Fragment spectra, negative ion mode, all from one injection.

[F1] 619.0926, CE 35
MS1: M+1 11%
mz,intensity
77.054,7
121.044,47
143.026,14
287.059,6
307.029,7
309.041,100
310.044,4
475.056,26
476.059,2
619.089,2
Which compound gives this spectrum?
Not annotated. Retention 645 s.

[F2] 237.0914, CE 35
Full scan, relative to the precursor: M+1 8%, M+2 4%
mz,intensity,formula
59.014,2,
79.957,100,
80.965,4,
106.981,7,C2H3O3S-
116.928,6,
237.091,25,C8H17N2O4S- (precursor)
Which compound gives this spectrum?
C8H18N2O4S, seen as [M-H]-; assigned to 4-(2-Hydroxyethyl)-1-piperazineethanesulfonic acid, O=S(=O)(O)CCN1CCN(CCO)CC1. Class: Diazinanes. (p = 0.94). Retention 666 s.
Possible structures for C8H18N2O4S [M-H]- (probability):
  4-(2-Hydroxyethyl)-1-piperazineethanesulfonic acid, O=S(=O)(O)CCN1CCN(CCO)CC1 94%
  none of these 6%

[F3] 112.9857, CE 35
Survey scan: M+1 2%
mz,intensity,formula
40.019,3,
68.995,100,CF3- loss of CO2
Annotation?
Ion formula C2F3O2-; adduct and structure open. Class: Carboxylic acids and derivatives. May be an in-source fragment. (p = 1.00). Retention 648 s.

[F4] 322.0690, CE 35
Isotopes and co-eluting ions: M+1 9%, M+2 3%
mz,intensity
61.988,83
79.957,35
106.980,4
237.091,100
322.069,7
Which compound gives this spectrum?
Unassigned. Retention 661 s.

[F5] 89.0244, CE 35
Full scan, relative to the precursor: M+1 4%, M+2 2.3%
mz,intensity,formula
41.003,20,C2HO- loss of CH4O2
43.019,100,C2H3O- loss of CH2O2
59.014,9,C2H3O2- loss of CH2O
71.014,2,
89.024,59,C3H5O3- (precursor)
Best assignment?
Ion formula C3H5O3-; adduct and structure open. (p = 1.00). Retention 646 s.

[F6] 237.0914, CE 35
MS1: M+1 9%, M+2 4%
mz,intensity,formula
79.957,100,
80.957,9,
80.965,4,HO3S-
106.981,5,C2H3O3S-
Annotation?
C8H18N2O4S, seen as [M-H]-; assigned to 4-(2-Hydroxyethyl)-1-piperazineethanesulfonic acid, O=S(=O)(O)CCN1CCN(CCO)CC1. Class: Diazinanes. (p = 0.94). Retention 655 s.
Possible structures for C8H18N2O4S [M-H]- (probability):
  4-(2-Hydroxyethyl)-1-piperazineethanesulfonic acid, O=S(=O)(O)CCN1CCN(CCO)CC1 94%
  none of these 6%

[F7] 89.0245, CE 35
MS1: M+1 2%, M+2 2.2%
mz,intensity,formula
41.003,18,C2HO- loss of CH4O2
43.019,100,C2H3O- loss of CH2O2
56.963,2,
59.014,10,C2H3O2- loss of CH2O
71.014,3,
79.089,2,
89.024,62,C3H5O3- (precursor)
What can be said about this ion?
Ion formula C3H5O3-; adduct and structure open. (p = 1.00). Retention 656 s.

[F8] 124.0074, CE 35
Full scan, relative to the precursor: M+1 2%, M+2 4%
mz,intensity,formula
41.998,4,CNO- loss of CH6O2S
79.957,100,
124.007,23,C2H6NO3S- (precursor)
What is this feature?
C2H7NO3S, seen as [M-H]-; assigned to Taurine, NCCS(=O)(=O)O. Class: Organic sulfonic acids and derivatives. (p = 0.94). Retention 637 s.
Possible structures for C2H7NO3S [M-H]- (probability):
  Taurine, NCCS(=O)(=O)O 94%
  none of these 6%

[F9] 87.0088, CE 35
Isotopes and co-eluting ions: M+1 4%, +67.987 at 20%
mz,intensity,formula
41.003,100,C2HO- loss of CH2O2
41.998,12,
43.019,7,C2H3O- loss of CO2
44.014,8,
44.998,4,CHO2- loss of C2H2O
55.946,4,
59.014,9,C2H3O2- loss of CO
87.008,40,C3H3O3- (precursor)
Which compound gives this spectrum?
Ion formula C3H3O3-; adduct and structure open. (p = 1.00). Retention 649 s.

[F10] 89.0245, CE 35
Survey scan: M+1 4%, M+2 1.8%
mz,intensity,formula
41.003,18,C2HO- loss of CH4O2
43.019,100,C2H3O- loss of CH2O2
47.900,2,
49.909,2,
49.911,2,
59.014,7,C2H3O2- loss of CH2O
71.014,2,
79.981,2,
89.024,56,C3H5O3- (precursor)
Best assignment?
Ion formula C3H5O3-; adduct and structure open. (p = 1.00). Retention 651 s.

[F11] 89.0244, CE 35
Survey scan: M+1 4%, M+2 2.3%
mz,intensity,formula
41.003,20,C2HO- loss of CH4O2
43.019,100,C2H3O- loss of CH2O2
59.014,9,C2H3O2- loss of CH2O
59.015,2,
71.014,4,
89.024,57,C3H5O3- (precursor)
Annotation?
Ion formula C3H5O3-; adduct and structure open. (p = 1.00). Retention 641 s.

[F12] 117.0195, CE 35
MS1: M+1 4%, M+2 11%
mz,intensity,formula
55.019,2,
59.014,2,
73.029,100,C3H5O2- loss of CO2
99.008,5,C4H3O3- loss of H2O
99.926,12,
117.019,9,C4H5O4- (precursor)
What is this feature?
Ion formula C4H5O4-; adduct and structure open. (p = 1.00). Retention 653 s.

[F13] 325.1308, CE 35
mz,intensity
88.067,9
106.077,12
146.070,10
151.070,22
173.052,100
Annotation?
Unassigned. Retention 652 s.

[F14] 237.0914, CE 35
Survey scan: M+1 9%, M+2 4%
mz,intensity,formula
59.014,5,C2H3O2-
61.988,35,
79.957,100,
80.956,8,
80.965,4,
106.981,4,C2H3O3S-
116.928,8,
117.928,7,
202.069,2,
Annotation?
Ion formula C8H17N2O4S-; adduct and structure open. Class: Diazinanes. (p = 1.00). Retention 667 s.

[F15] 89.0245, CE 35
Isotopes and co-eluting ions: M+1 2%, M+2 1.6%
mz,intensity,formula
41.003,22,C2HO- loss of CH4O2
43.019,100,C2H3O- loss of CH2O2
54.052,2,
59.014,7,C2H3O2- loss of CH2O
89.024,55,C3H5O3- (precursor)
Identity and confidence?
Ion formula C3H5O3-; adduct and structure open. (p = 1.00). Retention 661 s.

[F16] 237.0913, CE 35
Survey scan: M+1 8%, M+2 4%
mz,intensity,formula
61.988,3,
79.957,100,
80.957,8,
80.965,3,
106.981,5,C2H3O3S-
What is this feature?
C8H18N2O4S, seen as [M-H]-; assigned to 4-(2-Hydroxyethyl)-1-piperazineethanesulfonic acid, O=S(=O)(O)CCN1CCN(CCO)CC1. Class: Diazinanes. (p = 0.94). Retention 662 s.
Possible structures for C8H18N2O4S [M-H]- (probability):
  4-(2-Hydroxyethyl)-1-piperazineethanesulfonic acid, O=S(=O)(O)CCN1CCN(CCO)CC1 94%
  none of these 6%

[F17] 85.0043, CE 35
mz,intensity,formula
40.006,20,
40.050,9,
41.014,17,
41.998,95,CNO- loss of HNCO
45.993,81,
57.993,14,CNO2- loss of HCN
76.072,8,
79.998,9,
85.004,100,C2HN2O2- (precursor)
Best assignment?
Ion formula C2HN2O2-; adduct and structure open. (p = 0.92). Retention 668 s.

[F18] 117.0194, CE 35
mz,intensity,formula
55.019,2,
59.014,22,C2H3O2- loss of C2H2O2
60.975,4,
71.050,3,
73.029,100,C3H5O2- loss of CO2
75.008,13,C2H3O3- loss of C2H2O
78.965,3,
99.009,5,C4H3O3- loss of H2O
99.926,89,
117.019,10,C4H5O4- (precursor)
What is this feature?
Ion formula C4H5O4-; adduct and structure open. (p = 1.00). Retention 662 s.

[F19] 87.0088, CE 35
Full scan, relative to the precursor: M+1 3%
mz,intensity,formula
41.003,100,C2HO- loss of CH2O2
41.998,3,
43.019,2,
44.014,3,
44.998,3,
59.014,8,C2H3O2- loss of CO
87.008,42,C3H3O3- (precursor)
What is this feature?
Ion formula C3H3O3-; adduct and structure open. (p = 1.00). Retention 636 s.

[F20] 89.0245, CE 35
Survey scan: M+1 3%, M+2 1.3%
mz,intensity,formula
41.003,24,C2HO- loss of CH4O2
43.019,100,C2H3O- loss of CH2O2
59.014,8,C2H3O2- loss of CH2O
71.014,3,
89.024,60,C3H5O3- (precursor)
Identity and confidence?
Ion formula C3H5O3-; adduct and structure open. (p = 1.00). Retention 665 s.

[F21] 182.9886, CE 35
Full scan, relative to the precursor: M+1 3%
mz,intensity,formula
68.995,100,CF3-
112.985,33,C2F3O2- loss of CHF3
Which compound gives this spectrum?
Ion formula C3HF6O2-; adduct and structure open. Class: Organooxygen compounds. (p = 0.96). Retention 642 s.

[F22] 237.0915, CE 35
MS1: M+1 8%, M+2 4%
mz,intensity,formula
79.957,100,
80.965,4,HO3S-
106.981,7,C2H3O3S-
237.091,25,C8H17N2O4S- (precursor)
What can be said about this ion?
C8H18N2O4S, seen as [M-H]-; assigned to 4-(2-Hydroxyethyl)-1-piperazineethanesulfonic acid, O=S(=O)(O)CCN1CCN(CCO)CC1. Class: Diazinanes. (p = 0.94). Retention 654 s.
Possible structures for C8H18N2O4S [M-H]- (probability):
  4-(2-Hydroxyethyl)-1-piperazineethanesulfonic acid, O=S(=O)(O)CCN1CCN(CCO)CC1 94%
  none of these 6%

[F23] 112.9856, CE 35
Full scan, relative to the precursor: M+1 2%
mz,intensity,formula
40.019,3,
68.995,100,CF3- loss of CO2
Which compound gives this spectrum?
Ion formula C2F3O2-; adduct and structure open. May be an in-source fragment. (p = 1.00). Retention 639 s.

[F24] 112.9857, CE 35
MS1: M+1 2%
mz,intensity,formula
40.019,3,
68.995,100,CF3- loss of CO2
Identity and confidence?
Ion formula C2F3O2-; adduct and structure open. Class: Carboxylic acids and derivatives. May be an in-source fragment. (p = 0.98). Retention 667 s.

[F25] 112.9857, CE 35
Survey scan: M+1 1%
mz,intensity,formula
40.019,2,
68.995,100,CF3- loss of CO2
Which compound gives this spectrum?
Ion formula C2F3O2-; adduct and structure open. Class: Carboxylic acids and derivatives. May be an in-source fragment. (p = 0.96). Retention 657 s.

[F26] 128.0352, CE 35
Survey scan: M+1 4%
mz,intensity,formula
41.998,2,CNO- loss of C4H6O2
44.998,7,CHO2- loss of C4H5NO
45.993,8,
46.001,4,
59.014,2,C2H3O2- loss of C3H3NO
60.017,4,
82.030,5,C4H4NO- loss of CH2O2
84.045,4,C4H6NO- loss of CO2
128.035,100,C5H6NO3- (precursor)
Which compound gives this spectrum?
Ion formula C5H6NO3-; adduct and structure open. Class: Allyl-type 1,3-dipolar organic compounds. (p = 0.98). Retention 642 s.

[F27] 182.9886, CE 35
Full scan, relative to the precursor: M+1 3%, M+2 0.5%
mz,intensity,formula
40.019,3,
68.995,100,CF3-
112.985,33,C2F3O2- loss of CHF3
Annotation?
Ion formula C3HF6O2-; adduct and structure open. (p = 0.96). Retention 667 s.

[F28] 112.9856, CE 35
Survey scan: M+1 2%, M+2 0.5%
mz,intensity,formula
40.019,3,
68.995,100,CF3- loss of CO2
Identity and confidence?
Ion formula C2F3O2-; adduct and structure open. Class: Carboxylic acids and derivatives. May be an in-source fragment. (p = 1.00). Retention 662 s.

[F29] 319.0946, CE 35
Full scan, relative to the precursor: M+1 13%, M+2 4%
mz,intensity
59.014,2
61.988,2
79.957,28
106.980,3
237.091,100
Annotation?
No annotation. Retention 665 s.

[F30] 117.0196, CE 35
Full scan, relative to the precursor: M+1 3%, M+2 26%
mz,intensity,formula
55.019,2,
59.014,7,C2H3O2- loss of C2H2O2
73.029,100,C3H5O2- loss of CO2
75.009,4,
99.008,6,C4H3O3- loss of H2O
99.925,9,
117.019,8,C4H5O4- (precursor)
Annotation?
Ion formula C4H5O4-; adduct and structure open. (p = 1.00). Retention 643 s.

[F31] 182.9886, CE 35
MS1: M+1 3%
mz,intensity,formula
44.998,4,
68.995,100,CF3-
112.985,31,C2F3O2- loss of CHF3
Annotation?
Ion formula C3HF6O2-; adduct and structure open. (p = 0.98). Retention 637 s.

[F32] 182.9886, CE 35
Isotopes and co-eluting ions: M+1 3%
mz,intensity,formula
68.995,100,CF3-
112.985,33,C2F3O2- loss of CHF3
Annotation?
Ion formula C3HF6O2-; adduct and structure open. (p = 0.95). Retention 658 s.

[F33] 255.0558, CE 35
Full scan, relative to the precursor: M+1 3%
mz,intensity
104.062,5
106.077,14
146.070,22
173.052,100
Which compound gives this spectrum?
No annotation. Retention 653 s.

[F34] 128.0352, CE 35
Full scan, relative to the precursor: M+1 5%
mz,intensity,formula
41.998,23,CNO- loss of C4H6O2
44.998,69,CHO2- loss of C4H5NO
45.993,65,
46.001,23,
59.014,14,C2H3O2- loss of C3H3NO
60.017,23,
67.091,9,
105.887,9,
128.035,100,C5H6NO3- (precursor)
Best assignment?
Ion formula C5H6NO3-; adduct and structure open. Class: Allyl-type 1,3-dipolar organic compounds. (p = 0.98). Retention 647 s.

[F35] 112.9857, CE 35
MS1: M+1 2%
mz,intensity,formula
40.019,3,
68.995,100,CF3- loss of CO2
Which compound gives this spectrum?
Ion formula C2F3O2-; adduct and structure open. Class: Carboxylic acids and derivatives. May be an in-source fragment. (p = 1.00). Retention 644 s.

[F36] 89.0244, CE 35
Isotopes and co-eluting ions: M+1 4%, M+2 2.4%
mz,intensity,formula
41.003,28,C2HO- loss of CH4O2
43.019,100,C2H3O- loss of CH2O2
59.014,10,C2H3O2- loss of CH2O
71.014,3,
89.024,60,C3H5O3- (precursor)
What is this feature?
Ion formula C3H5O3-; adduct and structure open. (p = 1.00). Retention 636 s.

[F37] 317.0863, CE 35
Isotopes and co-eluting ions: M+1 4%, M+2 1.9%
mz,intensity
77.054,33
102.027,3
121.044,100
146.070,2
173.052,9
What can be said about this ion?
No confident match or formula. Retention 652 s.

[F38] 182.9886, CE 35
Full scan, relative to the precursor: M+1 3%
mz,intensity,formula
40.019,2,
68.995,100,CF3-
112.985,33,C2F3O2- loss of CHF3
What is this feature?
Ion formula C3HF6O2-; adduct and structure open. (p = 0.95). Retention 663 s.

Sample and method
Organism: Homo sapiens
Instrument: Thermo Orbitrap Fusion Lumos Tribrid
Preparation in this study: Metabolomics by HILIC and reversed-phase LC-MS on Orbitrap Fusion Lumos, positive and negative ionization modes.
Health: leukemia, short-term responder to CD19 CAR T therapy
Treatment: rapamycin (mTOR inhibitor)
Method: HILIC negative mode
Material: CAR-T cells
Title: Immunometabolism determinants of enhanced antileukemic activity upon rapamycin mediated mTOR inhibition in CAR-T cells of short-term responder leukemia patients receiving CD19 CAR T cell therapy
